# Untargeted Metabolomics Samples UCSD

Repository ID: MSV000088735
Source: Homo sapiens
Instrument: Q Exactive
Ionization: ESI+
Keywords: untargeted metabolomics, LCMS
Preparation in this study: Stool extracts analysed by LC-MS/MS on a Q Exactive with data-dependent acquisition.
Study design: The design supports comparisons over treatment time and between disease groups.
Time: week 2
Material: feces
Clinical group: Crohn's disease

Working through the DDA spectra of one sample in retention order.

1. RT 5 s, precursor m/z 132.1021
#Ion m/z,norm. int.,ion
86.096,100,C5H12N+
72.937,14,
113.964,11,
87.100,7,
72.081,6,C4H10N+
90.948,4,
69.070,3,
122.019,3,
132.102,3,C6H14NO2+ (precursor)
106.992,2,
Which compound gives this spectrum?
Ion C6H14NO2+, likely [M+H]+ of C6H13NO2; structure open.
Ranked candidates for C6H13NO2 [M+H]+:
- 29% Leucine, CC(C)CC(N)C(=O)O
- 12% Isoleucine, CCC(C)C(N)C(=O)O
- 5% Norleucine, CCCCC(N)C(=O)O
- 54% other

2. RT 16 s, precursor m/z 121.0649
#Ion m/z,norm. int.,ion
121.065,100,C8H9O+ (precursor)
93.070,37,C7H9+
103.054,26,C8H7+
91.054,21,C7H7+
95.049,8,C6H7O+
74.060,8,
56.050,4,
94.073,3,
104.058,2,
77.039,2,C6H5+
102.055,2,
105.045,2,
79.018,2,C5H3O+
92.057,1,
72.081,1,
70.013,1,
What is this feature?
Ion formula C8H9O+; adduct and structure open.

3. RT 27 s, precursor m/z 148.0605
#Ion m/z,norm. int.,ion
84.044,100,C4H6NO+
102.055,32,C4H8NO2+
130.050,29,C5H8NO3+
148.061,7,C5H10NO4+ (precursor)
84.081,6,
56.050,5,C3H6N+
85.048,4,
130.086,4,
104.053,3,
133.032,3,
130.967,3,
85.028,2,C4H5O2+
Best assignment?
glutamic acid, C5H9NO4, [M+H]+, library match (level 2). SMILES NC(CCC(=O)O)C(=O)O. Belongs to Organic acids and derivatives / Carboxylic acids and derivatives.

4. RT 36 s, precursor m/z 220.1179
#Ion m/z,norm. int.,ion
90.055,100,C3H8NO2+
220.118,36,C9H18NO5+ (precursor)
202.108,33,C9H16NO4+
184.097,22,C9H14NO3+
116.034,15,C4H6NO3+ (piece *C(=O)NCCC(=O)O)
124.076,11,C7H10NO+
72.045,8,C3H6NO+
98.024,8,C4H4NO2+
103.075,7,C5H11O2+ (piece *C(O)C(C)(C)CO)
60.045,7,
85.065,6,C5H9O+
142.086,6,C7H12NO2+
132.102,5,
86.096,5,C5H12N+
175.087,4,
69.070,4,C5H9+
95.049,4,C6H7O+
203.111,4,
174.112,3,C8H16NO3+
166.086,3,C9H12NO2+
173.129,3,
91.058,3,
What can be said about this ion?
Level 2: pantothenic acid | C9H17NO5 | [M+H]+ | CC(C)(CO)C(O)C(=O)NCCC(=O)O

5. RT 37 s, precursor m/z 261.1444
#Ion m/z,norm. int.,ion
197.129,100,C10H17N2O2+
86.096,76,C5H12N+
243.134,56,C11H19N2O4+
84.044,53,C4H6NO+
132.102,49,C6H14NO2+
242.150,32,
129.066,26,C5H9N2O2+
198.132,14,
83.060,14,C4H7N2+
143.118,13,C7H15N2O+
102.055,10,C4H8NO2+
244.137,9,
243.153,9,
87.100,5,
225.123,5,C11H17N2O3+
196.145,5,
133.105,5,
162.076,4,C6H12NO4+
72.081,4,
141.066,4,
85.048,3,
144.066,3,
Identity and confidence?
Ion C11H21N2O5+, likely [M+H]+ of C11H20N2O5; structure open. Likely class: Carboxylic acids and derivatives.
Ranked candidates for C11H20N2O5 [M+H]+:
- 43% glutamylisoleucine, CCC(C)C(NC(=O)C(N)CCC(=O)O)C(=O)O
- 3% Glu-Leu, CC(C)CC(NC(=O)C(N)CCC(=O)O)C(=O)O
- 3% gamma-Glu-Ile, CCC(C)C(NC(=O)CCC(N)C(=O)O)C(=O)O
- 51% other

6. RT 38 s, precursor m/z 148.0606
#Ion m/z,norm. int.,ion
84.044,100,C4H6NO+
102.055,34,C4H8NO2+
130.050,33,C5H8NO3+
130.967,9,
148.061,7,C5H10NO4+ (precursor)
88.953,7,
123.965,7,
84.081,6,
89.940,4,
103.054,4,
107.951,4,
105.963,4,
56.050,4,
130.086,3,
97.008,3,
85.048,3,
125.961,3,
131.053,3,
104.053,3,
85.028,3,
130.008,3,
107.049,3,
What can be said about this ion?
glutamic acid, NC(CCC(=O)O)C(=O)O; C5H9NO4, [M+H]+. No standard was run. Likely class: Carboxylic acids and derivatives.
Ranked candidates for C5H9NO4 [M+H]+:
- 92% glutamic acid, NC(CCC(=O)O)C(=O)O
- 8% other

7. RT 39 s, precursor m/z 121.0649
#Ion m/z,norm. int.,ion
121.065,100,C8H9O+ (precursor)
93.070,41,C7H9+
103.054,33,C8H7+
91.054,22,C7H7+
79.018,16,C5H3O+
95.049,9,C6H7O+
70.013,7,
105.070,7,
74.060,5,
84.960,4,
94.073,4,
88.023,4,
104.058,3,
62.929,3,
97.008,2,
53.039,2,C4H5+
56.965,2,
56.050,2,
105.045,1,
77.039,1,
61.040,1,
103.956,1,
Which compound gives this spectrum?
Ion formula C8H9O+; adduct and structure open.

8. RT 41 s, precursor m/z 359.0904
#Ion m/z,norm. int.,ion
116.071,100,C5H10NO2+
70.065,23,C4H8N+
129.102,18,C6H13N2O+
136.076,14,C8H10NO+
84.081,10,C5H10N+
216.032,9,C8H10NO4S+
86.097,6,C5H12N+
359.091,6,C14H19N2O7S+ (precursor)
117.074,5,
85.029,3,
145.049,2,
127.039,2,
72.081,2,
Which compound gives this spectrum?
Ion C14H19N2O7S+, likely [M+H]+ of C14H18N2O7S; structure open. Likely class: Carboxylic acids and derivatives.
Ranked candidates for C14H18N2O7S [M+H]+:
- 21% NC(Cc1ccc(OS(=O)(=O)O)cc1)C(=O)N1CCCC1C(=O)O (in silico)
- 79% other

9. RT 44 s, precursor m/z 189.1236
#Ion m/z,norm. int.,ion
86.096,100,C5H12N+
132.102,87,C6H14NO2+
143.118,56,C7H15N2O+
72.081,43,C4H10N+
120.066,38,C4H10NO3+
129.102,35,C6H13N2O+
121.966,27,
105.963,21,
102.055,20,C4H8NO2+
74.060,14,C3H8NO+
149.953,12,
71.049,10,C4H7O+
130.086,9,C6H12NO2+
148.977,8,
189.123,6,C8H17N2O3+ (precursor)
87.100,6,
166.988,5,
133.105,5,
118.949,4,
100.076,4,
130.105,4,
73.084,4,
Identity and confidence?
Ion C8H17N2O3+, likely [M+H]+ of C8H16N2O3; structure open. Likely class: Carboxylic acids and derivatives.
Ranked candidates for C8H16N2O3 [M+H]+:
- 14% Gly-Ile, CCC(C)C(NC(=O)CN)C(=O)O
- 7% Gly-Leu, CC(C)CC(NC(=O)CN)C(=O)O
- 79% other

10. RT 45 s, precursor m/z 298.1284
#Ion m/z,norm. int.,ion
280.118,100,C14H18NO5+
234.112,79,C13H16NO3+
120.081,38,C8H10N+
262.108,32,C14H16NO4+
216.102,19,C13H14NO2+
281.121,18,
89.060,17,C4H9O2+
131.058,16,
132.081,12,C9H10N+
144.081,12,C10H10N+
156.081,10,C11H10N+
70.065,9,C4H8N+
252.123,9,C13H18NO4+
87.044,9,C4H7O2+
178.087,8,C10H12NO2+
235.116,8,
91.054,7,C7H7+
130.065,7,C9H8N+
166.086,7,C9H12NO2+
121.065,6,C8H9O+
86.096,6,C5H12N+
158.822,5,
Best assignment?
Ion C14H20NO6+, likely [M+H]+ of C14H19NO6; structure open. Likely class: Carboxylic acids and derivatives.
Ranked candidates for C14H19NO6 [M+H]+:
- 24% O=C(O)C(Cc1ccccc1)NCC1(O)OCC(O)C1O
- 19% O=C(O)C(Cc1ccccc1)NCC(=O)C(O)C(O)CO
- 57% other

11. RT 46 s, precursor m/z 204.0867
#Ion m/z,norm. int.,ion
138.055,100,C7H8NO2+
126.055,60,C6H8NO2+
128.951,36,
144.065,32,C6H10NO3+
90.977,28,
109.065,25,C7H9O+
163.940,25,
84.045,24,C4H6NO+
86.096,15,C5H12N+
85.029,14,C4H5O2+
169.086,14,
98.060,14,C5H8NO+
132.102,12,C6H14NO2+
186.076,11,C8H12NO4+
146.962,10,
123.081,10,
72.081,10,C4H10N+
176.972,9,
168.066,9,C8H10NO3+
135.946,9,
116.071,9,C5H10NO2+
139.059,9,
Annotation?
Ion formula C8H14NO5+; adduct and structure open.
Ranked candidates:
- 28% N-acetylglucosamine, CC(=O)NC1C(O)OC(CO)C(O)C1O as [M+H-H2O]+
- 3% 2-Acetamidoglucal, CC(=O)NC1=COC(CO)C(O)C1O as [M+H]+
- 3% N-Acetyl-D-Mannosamine, CC(=O)NC(C=O)C(O)C(O)C(O)CO as [M+H-H2O]+
- 66% other

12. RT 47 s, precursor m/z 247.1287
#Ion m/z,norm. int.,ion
86.096,100,C5H12N+
201.124,77,C9H17N2O3+
132.102,43,C6H14NO2+
70.029,33,C3H4NO+
116.071,30,C5H10NO2+
247.129,23,C10H19N2O5+ (precursor)
104.053,16,
74.024,13,C2H4NO2+
202.127,9,
155.118,8,C8H15N2O+
56.050,7,C3H6N+
224.927,6,
87.100,5,
88.039,5,C3H6NO2+
184.097,4,C9H14NO3+
229.118,4,
183.113,3,
133.105,3,
70.065,3,
212.092,2,
166.086,2,
117.074,2,
Best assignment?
Ion C10H19N2O5+, likely [M+H]+ of C10H18N2O5; structure open.
Ranked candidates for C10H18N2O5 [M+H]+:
- 43% beta-Aspartylleucine, CC(C)CC(NC(=O)CC(N)C(=O)O)C(=O)O
- 3% Asp-Ile, CCC(C)C(NC(=O)C(N)CC(=O)O)C(=O)O
- 54% other

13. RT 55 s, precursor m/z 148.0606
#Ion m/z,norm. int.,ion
84.044,100,C4H6NO+
102.055,33,C4H8NO2+
130.967,32,
130.050,30,C5H8NO3+
123.964,25,
88.953,21,
107.950,15,
89.940,14,
97.008,14,
121.966,12,
87.044,9,C4H7O2+
105.963,9,
105.954,8,
130.008,7,
84.081,7,
148.061,7,C5H10NO4+ (precursor)
104.053,6,
125.961,5,
132.004,5,
85.048,5,
64.928,5,
56.050,5,C3H6N+
What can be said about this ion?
glutamic acid, NC(CCC(=O)O)C(=O)O; C5H9NO4, [M+H]+. No standard was run. Likely class: Carboxylic acids and derivatives.
Ranked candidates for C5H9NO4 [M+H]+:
- 91% glutamic acid, NC(CCC(=O)O)C(=O)O
- 9% other

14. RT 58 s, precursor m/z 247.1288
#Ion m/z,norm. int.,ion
86.096,100,C5H12N+
201.124,44,C9H17N2O3+
132.102,31,C6H14NO2+
70.029,21,C3H4NO+
247.129,18,C10H19N2O5+ (precursor)
134.081,16,C5H12NO3+
224.927,15,
74.024,10,C2H4NO2+
116.071,8,C5H10NO2+
155.118,6,C8H15N2O+
202.127,6,
192.911,6,
87.100,6,
84.960,5,
206.917,4,
124.087,3,
133.105,3,
174.900,3,
88.039,3,
229.118,3,
72.081,3,
237.907,2,
Best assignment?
Ion C10H19N2O5+, likely [M+H]+ of C10H18N2O5; structure open.
Ranked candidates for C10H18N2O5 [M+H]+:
- 43% beta-Aspartylleucine, CC(C)CC(NC(=O)CC(N)C(=O)O)C(=O)O
- 3% Asp-Ile, CCC(C)C(NC(=O)C(N)CC(=O)O)C(=O)O
- 54% other

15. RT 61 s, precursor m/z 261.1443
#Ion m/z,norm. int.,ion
86.096,100,C5H12N+
132.102,64,C6H14NO2+
84.044,34,C4H6NO+
72.081,22,
183.113,17,
130.050,17,C5H8NO3+
198.113,16,C10H16NO3+
244.118,13,C11H18NO5+
74.060,12,
261.144,11,C11H21N2O5+ (precursor)
118.086,9,
90.977,8,
237.908,6,
167.081,6,
243.133,6,C11H19N2O4+
215.139,6,
102.055,5,C4H8NO2+
211.107,4,
87.100,4,
116.071,4,
195.076,4,
148.060,4,
What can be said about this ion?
C11H20N2O5, [M+H]+: gamma-Glutamylleucine or an isomer (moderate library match). CC(C)CC(NC(=O)CCC(N)C(=O)O)C(=O)O. Belongs to Organic acids and derivatives / Carboxylic acids and derivatives.

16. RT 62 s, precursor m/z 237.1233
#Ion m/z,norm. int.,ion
166.086,100,C9H12NO2+
120.081,78,C8H10N+
167.090,11,
191.118,7,C11H15N2O+
237.123,6,C12H17N2O3+ (precursor)
90.977,5,
121.084,5,
213.923,5,
192.066,3,
Best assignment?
Ion formula C12H17N2O3+; adduct and structure open. Likely class: Carboxylic acids and derivatives.
Ranked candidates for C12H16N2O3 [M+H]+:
- 29% Ala-phe, CC(N)C(=O)NC(Cc1ccccc1)C(=O)O
- 8% 2-(ethylcarbamoylamino)-3-phenylpropanoic acid, CCNC(=O)NC(Cc1ccccc1)C(=O)O
- 3% beta-Ala-Phe, NCCC(=O)NC(Cc1ccccc1)C(=O)O
- 60% other

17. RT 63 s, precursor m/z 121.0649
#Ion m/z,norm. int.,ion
121.065,100,C8H9O+ (precursor)
79.018,47,C5H3O+
105.070,31,
93.070,31,C7H9+
70.013,25,
103.054,21,C8H7+
91.054,18,C7H7+
88.023,16,
84.960,13,
95.049,8,C6H7O+
62.929,8,
97.008,7,
56.965,7,
74.060,5,
61.040,5,
103.956,4,
53.039,3,C4H5+
56.050,3,
78.997,2,
92.057,2,
94.073,2,
102.013,2,
Best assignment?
Ion formula C8H9O+; adduct and structure open.

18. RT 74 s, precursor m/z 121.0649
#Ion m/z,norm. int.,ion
121.065,100,C8H9O+ (precursor)
79.018,53,C5H3O+
93.070,34,C7H9+
105.070,29,
70.013,21,
91.054,20,C7H7+
84.960,19,
103.054,19,C8H7+
88.023,14,
62.929,14,
97.008,10,
95.049,10,C6H7O+
61.040,9,
56.965,9,
103.956,6,
78.997,5,
74.060,4,
72.081,3,
61.008,3,
112.896,2,
79.054,2,C6H7+
102.970,2,
Identity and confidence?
Ion formula C8H9O+; adduct and structure open.

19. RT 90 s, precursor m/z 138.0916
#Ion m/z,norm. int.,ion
121.065,100,C8H9O+
111.968,31,
138.092,22,C8H12NO+ (precursor)
128.951,16,
93.070,10,C7H9+
113.964,10,
122.068,9,
55.935,9,
70.942,8,
116.972,7,
116.966,7,
129.979,5,
56.965,5,
72.937,5,
110.060,4,
54.947,3,
131.974,3,
88.953,3,
114.971,3,
81.070,3,
74.097,3,
91.054,3,
Which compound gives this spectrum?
Ion formula C8H12NO+; adduct and structure open.

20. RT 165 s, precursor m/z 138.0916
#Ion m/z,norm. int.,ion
121.065,100,C8H9O+
138.092,40,C8H12NO+ (precursor)
56.965,39,
81.070,32,C6H9+
113.964,21,
95.085,21,C7H11+
128.951,20,
111.968,19,
93.070,13,C7H9+
72.937,13,
55.935,12,
122.068,11,
116.972,8,
110.097,7,C7H12N+
56.943,7,
111.055,6,
121.040,6,
123.068,6,
91.892,6,
129.979,5,
131.974,5,
74.097,5,
What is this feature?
Ion formula C8H12NO+; adduct and structure open.
